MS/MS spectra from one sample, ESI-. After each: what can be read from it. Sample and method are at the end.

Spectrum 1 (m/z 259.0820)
59.014 100 C2H3O2-
87.009 81 C3H3O3-
143.071 32 C7H11O3-
Interpretation: Composition C11H15O7-; not identified further. Observed at 1794 s. CE 30.

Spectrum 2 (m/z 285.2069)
59.014 67 C2H3O2-
87.009 62 C3H3O3-
267.196 40 C16H27O3-
285.207 100 C16H29O4- (precursor)
Interpretation: Composition C16H29O4-; not identified further. Observed at 1794 s. CE 30.

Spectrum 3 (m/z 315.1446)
57.035 8 C3H5O-
59.014 100 C2H3O2-
73.029 7 C3H5O2-
87.009 27 C3H3O3-
87.045 6 C4H7O2-
97.066 6 C6H9O-
113.061 7 C6H9O2-
143.071 7 C7H11O3-
255.233 10
315.144 22 C15H23O7- (precursor)
Interpretation: Best ion formula, uncertain: C15H23O7-. Observed at 1793 s. CE 30.

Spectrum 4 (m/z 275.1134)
59.014 100 C2H3O2-
67.063 36
95.876 33
143.071 52 C7H11O3-
156.824 38
Interpretation: Composition C12H19O7-; not identified further. Observed at 1792 s. CE 30.

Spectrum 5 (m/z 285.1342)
59.014 100 C2H3O2-
74.981 59
87.008 84 C3H3O3-
Interpretation: Composition C14H21O6-; not identified further. Observed at 1793 s. CE 30.

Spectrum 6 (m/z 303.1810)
59.014 100 C2H3O2-
87.009 33 C3H3O3-
87.983 19
208.939 20
Interpretation: Composition C15H27O6-; not identified further. Observed at 1792 s. CE 30.

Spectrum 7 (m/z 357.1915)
59.014 100 C2H3O2-
143.071 41 C7H11O3-
204.988 34
337.372 40
Interpretation: Composition C18H29O7-; not identified further. Observed at 1794 s. CE 30.

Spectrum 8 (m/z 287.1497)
59.014 100 C2H3O2-
143.137 12
170.090 12
Interpretation: Composition C14H23O6-; not identified further. Observed at 1792 s. CE 30.

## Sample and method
Species: Caenorhabditis elegans
Acquired on: Thermo Orbitrap ID-X Tribrid
Run details: genotype: osm-8(dr170) mutant; time: day 1 adult; method: negative mode lipidomics, C18; material: whole worms (day 1 adults); medium: NGM plates with OP50, 51 mM NaCl; chromatography: Reversed phase; Thermo Accucore Vanquish C18+ UHPLC (100 x 2.1mm, 1.5um)
Project: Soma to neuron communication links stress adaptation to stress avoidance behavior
